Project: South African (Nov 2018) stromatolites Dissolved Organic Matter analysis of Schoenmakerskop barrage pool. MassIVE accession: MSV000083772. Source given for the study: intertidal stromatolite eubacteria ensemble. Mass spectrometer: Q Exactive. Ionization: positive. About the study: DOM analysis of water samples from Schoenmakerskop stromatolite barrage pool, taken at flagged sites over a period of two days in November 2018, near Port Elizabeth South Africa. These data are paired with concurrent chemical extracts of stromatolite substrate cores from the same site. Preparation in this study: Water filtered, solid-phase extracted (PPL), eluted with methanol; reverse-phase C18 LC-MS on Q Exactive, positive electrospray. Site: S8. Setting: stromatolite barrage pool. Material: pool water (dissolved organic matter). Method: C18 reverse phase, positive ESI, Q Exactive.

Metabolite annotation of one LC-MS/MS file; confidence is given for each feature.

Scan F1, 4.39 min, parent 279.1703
86.097 65 C5H12N+ loss of C10H11NO3
120.081 12 C8H10N+ loss of C7H13NO3
149.023 30 C8H5O3+ loss of C7H18N2
159.092 20 C10H11N2+ loss of C5H12O3
163.112 15 C11H15O+ loss of C4H8N2O2
215.105 13
233.118 12 C14H17O3+ loss of CH6N2
261.122 15
261.156 12
279.171 100 precursor
Identity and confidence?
Ion C15H23N2O3+, likely [M+H]+ of C15H22N2O3; structure open.
Possible structures for C15H22N2O3 [M+H]+ (probability): tolycaine, CCN(CC)CC(=O)Nc1c(C)cccc1C(=O)OC: 0.23 | H-Leu-Phe-OH, CC(C)CC(N)C(=O)NC(Cc1ccccc1)C(=O)O: 0.12 | H-Ile-Phe, CCC(C)C(N)C(=O)NC(Cc1ccccc1)C(=O)O: 0.07 | other: 0.58

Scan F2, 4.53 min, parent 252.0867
97.028 10 C5H5O2+ loss of C7H9NO3
114.055 11 C5H8NO2+ loss of C7H6O3
121.028 70 C7H5O2+ loss of C5H9NO3
132.066 3 C5H10NO3+ loss of C7H4O2
190.086 7 C11H12NO2+ loss of CH2O3
192.065 6 C10H10NO3+ loss of C2H4O2
206.097 8
216.066 14 C12H10NO3+ loss of 2 H2O
234.076 15 C12H12NO4+ loss of H2O
252.085 100 precursor
Best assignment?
Ion C12H14NO5+, likely [M+H]+ of C12H13NO5; structure open.
Possible structures for C12H13NO5 [M+H]+ (probability): O=C(O)CC(O)C1COC(c2ccccc2O)=N1 (in silico): 0.11 | other: 0.89

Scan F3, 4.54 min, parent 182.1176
124.076 100 C7H10NO+ loss of C3H6O
182.117 15 precursor
Identity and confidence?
Ion C10H16NO2+, likely [M+H]+ of C10H15NO2; structure open.

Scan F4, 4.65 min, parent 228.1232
137.023 15
165.091 6 C10H13O2+ loss of CH5NO2
193.086 100 C11H13O3+ loss of H2O + NH3
211.096 28 C11H15O4+ loss of NH3
Best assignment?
The ion is C11H18NO4+.

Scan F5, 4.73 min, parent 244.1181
97.065 8 C6H9O+ loss of C5H9NO4
107.085 8 C8H11+ loss of C3H7NO5
135.080 16
139.075 10 C8H11O2+ loss of C3H7NO3
163.075 48 C10H11O2+ loss of CH7NO3
167.070 100 C9H11O3+ loss of C2H7NO2
191.070 19 C11H11O3+ loss of 2 H2O + NH3
209.081 26 C11H13O4+ loss of H2O + NH3
227.091 62 C11H15O5+ loss of NH3
Which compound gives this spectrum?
The ion is C11H18NO5+.

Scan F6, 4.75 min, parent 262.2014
109.101 78 C8H13+ loss of C5H15NO4
123.080 21
127.112 77 C8H15O+ loss of C5H13NO3
151.112 35 C10H15O+ loss of C3H13NO3
173.132 13 C13H17+ loss of H11NO4
191.143 22 C13H19O+ loss of H9NO3
209.154 79 C13H21O2+ loss of 2 H2O + NH3
227.164 100 C13H23O3+ loss of H2O + NH3
230.137 14
244.191 15 C13H26NO3+ loss of H2O
Identity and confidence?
The ion is C13H28NO4+.

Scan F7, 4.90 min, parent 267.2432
114.091 93 C6H12NO+ loss of C10H19N
131.118 100 C6H15N2O+ loss of C10H16
199.180 38 C11H23N2O+ loss of C5H8
203.106 22
207.101 18
221.116 23
231.138 19
249.112 34
249.149 19
267.243 80 precursor
Annotation?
The ion is C16H31N2O+. This ion alone may not settle the call.

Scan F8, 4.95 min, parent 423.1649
109.065 36 C7H9O+
299.128 41 C18H19O4+ loss of C3H8O5
341.139 56 C20H21O5+ loss of CH6O4
345.134 38 C19H21O6+ loss of C2H6O3
359.150 63 C20H23O6+ loss of CH2O2 + H2O
387.142 52
388.142 38
391.255 39
405.154 100 C21H25O8+ loss of H2O
406.151 43
What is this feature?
The ion is C21H27O9+. Class: Prenol lipids.

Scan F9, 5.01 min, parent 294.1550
87.044 100 C4H7O2+
105.055 41 C4H9O3+ loss of C8H15NO4
155.070 37 C8H11O3+ loss of C4H13NO4
173.081 37 C8H13O4+ loss of C4H11NO3
191.091 29 C8H15O5+ loss of C4H9NO2
259.118 6 C12H19O6+ loss of H2O + NH3
Annotation?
The ion is C12H24NO7+. Class: Carboxylic acids and derivatives.

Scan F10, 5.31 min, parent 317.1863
242.141 5
253.134 10 C16H17N2O+ loss of C2H8O2
255.114 4 C15H15N2O2+ loss of C3H10O
257.165 19 C16H21N2O+ loss of C2H4O2
270.136 10 C16H18N2O2+•
285.160 100 C17H21N2O2+ loss of CH4O
299.101 4
317.186 12 precursor
Identity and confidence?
Ion C18H25N2O3+, likely [M+H]+ of C18H24N2O3; structure open.
Possible structures for C18H24N2O3 [M+H]+ (probability): Amquinate, CCCc1cc2c(O)c(C(=O)OC)cnc2cc1N(CC)CC: 0.42 | CCC1=C(C)C(=O)NC1=Cc1[nH]c(C)c(C)c1CCC(=O)OC: 0.03 | other: 0.55

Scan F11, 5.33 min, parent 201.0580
109.101 4
123.044 6 C7H7O2+ loss of C2H6OS
138.067 27 C8H10O2+•
145.101 4
169.032 10 C8H9O2S+ loss of CH4O
171.011 4 C7H7O3S+ loss of C2H6
184.055 55 C9H12O2S+•
184.169 8
186.034 30 C8H10O3S+•
201.058 100 precursor
Identity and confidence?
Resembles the [M+H]+ spectrum of Tolmesoxide (COc1cc(C)c([S+](C)[O-])cc1OC, m/z 215.0736); the precursor differs by -CH2. (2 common, 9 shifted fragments) Ion C9H13O3S+, neutral C9H12O3S. The formula is firmer than the structure.

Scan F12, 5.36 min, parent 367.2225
116.071 5 C5H10NO2+
152.071 22 C8H10NO2+
154.086 11 C8H12NO2+
198.076 26 C9H12NO4+ loss of C10H19NO
285.069 5
321.218 10 C18H29N2O3+ loss of CH2O2
331.154 5
349.164 6
349.212 10 C19H29N2O4+ loss of H2O
367.223 100 precursor
Best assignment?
The ion is C19H31N2O5+.

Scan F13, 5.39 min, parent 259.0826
81.070 1
145.101 1
188.082 12 C10H10N3O+ loss of C2HNO2
213.126 1
214.061 3 C11H8N3O2+ loss of CH3NO
216.077 3 C11H10N3O2+ loss of HNCO
217.098 4
227.082 3
232.072 15 C11H10N3O3+ loss of HCN
259.083 100 precursor
What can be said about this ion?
Ion C12H11N4O3+, likely [M+H]+ of C12H10N4O3; structure open. Class: Pteridines and derivatives.

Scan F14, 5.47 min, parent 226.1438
96.081 12 C6H10N+ loss of C6H10O3
120.044 7 C7H6NO+ loss of C5H14O2
124.076 100 C7H10NO+ loss of C5H10O2
178.032 7
208.043 14
Best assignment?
The ion is C12H20NO3+.

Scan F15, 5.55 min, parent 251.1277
105.070 30 C8H9+ loss of C6H10O4
145.101 34 C11H13+ loss of C3H6O4
149.096 28 C10H13O+ loss of C4H6O3
177.054 50 C10H9O3+ loss of C4H10O
187.112 29 C13H15O+ loss of CH2O2 + H2O
191.106 36 C12H15O2+ loss of C2H4O2
205.122 51 C13H17O2+ loss of CH2O2
233.117 100 C14H17O3+ loss of H2O
233.152 33
251.127 56 precursor
Annotation?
Level 3: related to the [M+H]+ ion of parthenolide, C=C1C(=O)OC2C1CCC(C)=CCCC1(C)OC21, with +O -CH2 (+1.9793 Da). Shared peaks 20, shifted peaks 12. So [M+H]+ of C14H18O4. The scaffold is a hypothesis.

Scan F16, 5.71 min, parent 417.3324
167.070 26 C9H11O3+
182.154 12 C11H20NO+
218.175 17 C11H24NO3+ loss of C11H21NO2
364.285 17 C22H38NO3+ loss of 2 H2O + NH3
381.311 16 C22H41N2O3+ loss of 2 H2O
382.295 19 C22H40NO4+ loss of H2O + NH3
399.136 14
399.189 15
399.321 28 C22H43N2O4+ loss of H2O
417.331 100 precursor
Best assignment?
Formula only (level 4): C22H44N2O5, [M+H]+.

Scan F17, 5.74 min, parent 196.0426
120.044 76 C7H6NO+ loss of C2H4OS
151.021 3 C8H7OS+ loss of CH3NO
164.070 5 C9H10NO2+ loss of S
178.032 7 C9H8NOS+ loss of H2O
196.043 100 precursor
Which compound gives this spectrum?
The ion is C9H10NO2S+.

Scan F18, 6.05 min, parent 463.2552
107.086 10 C8H11+
109.065 10 C7H9O+
120.081 18 C8H10N+
162.091 15 C10H12NO+
275.139 100 C15H19N2O3+ loss of C8H16N2O3
332.196 14 C18H26N3O3+ loss of C5H9NO3
360.192 57 C19H26N3O4+ loss of C4H9NO2
399.179 9
427.169 11
445.185 14
Identity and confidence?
Ion C23H35N4O6+, likely [M+H]+ of C23H34N4O6; structure open.

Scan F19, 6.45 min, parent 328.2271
94.065 33 C6H8N+
136.112 44 C9H14N+ loss of C12H16O2
137.060 23 C8H9O2+ loss of C13H21N
177.055 22
216.138 36 C14H18NO+ loss of C7H12O
233.117 27
251.128 35
293.138 18
310.217 39 C21H28NO+ loss of H2O
328.227 100 precursor
Identity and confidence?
Ion C21H30NO2+, likely [M+H]+ of C21H29NO2; structure open.

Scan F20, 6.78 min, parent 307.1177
99.044 100 C5H7O2+
109.065 30 C7H9O+ loss of C9H10O5
151.075 75 C9H11O2+ loss of C7H8O4
189.127 32 C13H17O+ loss of C3H2O5
201.091 26 C13H13O2+ loss of C3H6O4
207.138 40 C13H19O2+ loss of C3O4
261.112 42 C15H17O4+ loss of CH2O2
271.169 30
289.143 29
289.180 39
Identity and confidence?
The ion is C16H19O6+.

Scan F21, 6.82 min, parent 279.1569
95.049 3 C6H7O+ loss of C8H17NaO3
99.044 4 C5H7O2+ loss of C9H17NaO2
107.085 3 C8H11+ loss of C6H13NaO4
109.101 19 C8H13+ loss of C6H11NaO4
119.085 4 C9H11+ loss of C5H13NaO4
123.044 11 C7H7O2+ loss of C7H17NaO2
137.096 4 C9H13O+ loss of C5H11NaO3
205.086 6
261.148 4
279.157 100 precursor
Best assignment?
The ion is C14H24NaO4+. This ion alone may not settle the call.

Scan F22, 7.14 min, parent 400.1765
93.070 22 C7H9+
99.044 30 C5H7O2+
109.065 26 C7H9O+
109.101 25 C8H13+
272.186 23 C14H26NO4+ loss of C3H5NaO2S
336.177 41 C16H27NNaO5+ loss of CH4OS
347.186 24
365.159 22
365.201 25
400.176 100 precursor
Identity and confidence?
Ion C17H31NNaO6S+, likely [M+Na]+ of C17H31NO6S; structure open.

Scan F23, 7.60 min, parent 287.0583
81.070 5
107.085 6
119.085 6
121.101 5
133.101 6
175.016 13
245.048 100 C13H10ClN2O+ loss of C2H2O
269.125 10
269.156 7
287.058 48 precursor
Best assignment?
The ion is C15H12ClN2O2+.

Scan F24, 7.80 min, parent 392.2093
81.070 21 C6H9+
88.039 20 C3H6NO2+
95.085 21 C7H11+
104.071 21 C4H10NO2+
149.023 16 C8H5O3+
174.076 16 C7H12NO4+
180.069 23 C6H14NO3S+
268.191 16 C15H26NO3+ loss of C3H8O3S
328.212 100 C17H30NO5+ loss of CH4OS
392.213 17 precursor
Which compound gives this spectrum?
Ion C18H34NO6S+, likely [M+H]+ of C18H33NO6S; structure open.

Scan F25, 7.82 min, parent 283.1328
81.070 7 C6H9+
95.049 6 C6H7O+ loss of C12H12O2
95.086 15 C7H11+ loss of C11H8O3
107.085 6 C8H11+ loss of C10H8O3
109.101 7 C8H13+ loss of C10H6O3
123.080 10
161.060 15 C10H9O2+ loss of C8H10O
161.096 8 C11H13O+ loss of C7H6O2
247.111 7 C18H15O+ loss of 2 H2O
283.132 100 precursor
Best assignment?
The ion is C18H19O3+.

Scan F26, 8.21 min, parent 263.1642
119.086 7 C9H11+ loss of C7H12O3
133.101 5
147.080 10 C10H11O+ loss of C6H12O2
159.117 5 C12H15+ loss of C4H8O3
161.096 9 C11H13O+ loss of C5H10O2
189.091 8 C12H13O2+ loss of C4H10O
203.143 10 C14H19O+ loss of C2H4O2
207.101 8 C12H15O3+ loss of C4H8
245.153 10 C16H21O2+ loss of H2O
263.164 100 precursor
Which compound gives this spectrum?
Level 3: related to the [M+H-H2O]+ ion of artemisinin, CC1CCC2C(C)C(=O)OC3OC4(C)CCC1C32OO4, with +CH2 -O (-1.9793 Da). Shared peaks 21, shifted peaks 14. That gives C16H23O3+. Treat the relationship as a lead only.

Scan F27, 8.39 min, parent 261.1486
145.101 33 C11H13+ loss of C5H8O3
159.117 33 C12H15+ loss of C4H6O3
161.096 39 C11H13O+ loss of C5H8O2
173.096 54 C12H13O+ loss of C4H8O2
173.132 45 C13H17+ loss of C3H4O3
187.112 39 C13H15O+ loss of C3H6O2
201.127 43 C14H17O+ loss of C2H4O2
215.143 56 C15H19O+ loss of CH2O2
243.138 62 C16H19O2+ loss of H2O
261.148 100 precursor
What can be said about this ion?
Level 3: related to the [M+H-2H2O]+ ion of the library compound, C=C1C(=O)OC2C1CCC(C)C(CCC(=O)O)C2(C)O, with +CH2 (+14.0157 Da). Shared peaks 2, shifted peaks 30. Ion formula C16H21O3+. Suggests one more CH2 (methylated form or homolog). The scaffold is a hypothesis.

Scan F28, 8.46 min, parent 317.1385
97.028 100 C5H5O2+
109.101 14 C8H13+
133.101 93
201.091 15 C13H13O2+ loss of C5H8O3
202.099 34 C13H14O2+•
203.106 13 C13H15O2+ loss of C5H6O3
220.109 14 C13H16O3+•
299.165 13
299.201 14
317.138 21 precursor
Which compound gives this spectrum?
The ion is C18H21O5+.

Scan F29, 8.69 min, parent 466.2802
81.070 9 C6H9+
88.039 15 C3H6NO2+
97.065 46 C6H9O+
149.096 9 C10H13O+
184.097 27 C9H14NO3+
327.195 12
430.260 13 C25H36NO5+ loss of 2 H2O
431.195 8
448.269 57 C25H38NO6+ loss of H2O
466.281 100 precursor
Identity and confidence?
The ion is C25H40NO7+.

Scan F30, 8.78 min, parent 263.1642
81.070 18 C6H9+ loss of C10H14O3
93.070 18 C7H9+ loss of C9H14O3
107.085 20 C8H11+ loss of C8H12O3
119.085 22 C9H11+ loss of C7H12O3
145.101 21 C11H13+ loss of C5H10O3
203.143 20 C14H19O+ loss of C2H4O2
217.159 21 C15H21O+ loss of CH2O2
245.117 17
245.153 43 C16H21O2+ loss of H2O
263.163 100 precursor
Best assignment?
Level 3: related to the [M+H]+ ion of Damsin, C=C1C(=O)OC2C1CCC(C)C1CCC(=O)C12C, with +CH2 (+14.0157 Da). (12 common, 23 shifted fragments) Likely C16H22O3, observed as [M+H]+. Likely change: one more CH2 (methylated form or homolog). The formula is firmer than the structure.

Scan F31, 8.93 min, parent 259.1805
119.086 16 C9H11+ loss of C7H12N2O
144.081 100 C10H10N+ loss of C6H13NO
145.101 16 C11H13+ loss of C5H10N2O
157.101 18 C12H13+ loss of C4H10N2O
159.117 19 C12H15+ loss of C4H8N2O
171.117 16 C13H15+ loss of C3H8N2O
199.112 17 C14H15O+ loss of C2H8N2
213.128 16 C15H17O+ loss of CH6N2
241.122 21
241.160 15
Best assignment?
Ion C16H23N2O+, likely [M+H]+ of C16H22N2O; structure open.

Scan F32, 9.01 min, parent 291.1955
107.086 38 C8H11+ loss of C10H16O3
109.101 47 C8H13+ loss of C10H14O3
119.085 38 C9H11+ loss of C9H16O3
145.101 50 C11H13+ loss of C7H14O3
171.117 41 C13H15+ loss of C5H12O3
187.148 58 C14H19+ loss of C4H8O3
215.143 100 C15H19O+ loss of C3H8O2
255.174 38 C18H23O+ loss of 2 H2O
273.185 73 C18H25O2+ loss of H2O
291.195 79 precursor
Best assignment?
Level 3: related to the [M+H]+ ion of nandrolone, CC12CCC3C4=C(CCC3C1CCC2O)CC(=O)CC4, with +O (+15.9949 Da). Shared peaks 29, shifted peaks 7. So [M+H]+ of C18H26O3. The formula is firmer than the structure.

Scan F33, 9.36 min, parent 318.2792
81.070 5 C6H9+
95.085 5 C7H11+
113.060 30
183.174 5 C12H23O+ loss of C9H13N
191.143 5 C13H19O+ loss of C8H17N
265.181 8
300.202 5
300.268 43 C21H34N+ loss of H2O
301.180 6
318.279 100 precursor
Which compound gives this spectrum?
The ion is C21H36NO+.

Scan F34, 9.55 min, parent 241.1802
81.070 38 C6H9+ loss of C8H16O3
95.086 27 C7H11+ loss of C7H14O3
97.101 45 C7H13+ loss of C7H12O3
99.080 100 C6H11O+ loss of C8H14O2
107.086 51 C8H11+ loss of C6H14O3
121.101 33
123.117 59 C9H15+ loss of C5H10O3
125.096 52 C8H13O+ loss of C6H12O2
163.148 33 C12H19+ loss of C2H6O3
209.154 60 C13H21O2+ loss of CH4O
Best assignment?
The ion is C14H25O3+.

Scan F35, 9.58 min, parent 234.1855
95.086 28 C7H11+ loss of C8H13NO
105.070 100 C8H9+ loss of C7H15NO
122.096 87 C8H12N+ loss of C7H12O
234.185 53 precursor
What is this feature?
Ion C15H24NO+, likely [M+H]+ of C15H23NO; structure open.

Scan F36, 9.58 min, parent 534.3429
95.086 10 C7H11+
97.065 26 C6H9O+
119.085 8 C9H11+
138.091 19 C8H12NO+
145.101 7 C11H13+
156.102 34 C8H14NO2+
270.170 9 C14H24NO4+
498.321 13 C30H44NO5+ loss of 2 H2O
516.332 86 C30H46NO6+ loss of H2O
534.342 100 precursor
Identity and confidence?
The ion is C30H48NO7+.

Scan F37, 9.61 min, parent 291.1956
95.086 43 C7H11+ loss of C11H16O3
99.044 69 C5H7O2+ loss of C13H20O
105.070 44 C8H9+ loss of C10H18O3
107.086 37 C8H11+ loss of C10H16O3
109.065 65 C7H9O+ loss of C11H18O2
109.101 40 C8H13+ loss of C10H14O3
119.086 34 C9H11+ loss of C9H16O3
133.101 36
273.185 67 C18H25O2+ loss of H2O
291.195 100 precursor
What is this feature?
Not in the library, but it fragments like nandrolone (CC12CCC3C4=C(CCC3C1CCC2O)CC(=O)CC4) offset by +15.9949 = +O. (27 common, 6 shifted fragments) That gives C18H26O3 ([M+H]+). The link is tentative.

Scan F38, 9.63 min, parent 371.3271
81.070 10 C6H9+
93.070 8 C7H9+
95.086 12 C7H11+
105.070 9 C8H9+
107.086 10 C8H11+
109.101 11 C8H13+
119.086 9 C9H11+
121.101 8
133.101 12
268.264 100 C17H34NO+ loss of C4H9NO2
Annotation?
The ion is C21H43N2O3+. Class: Carboxylic acids and derivatives.
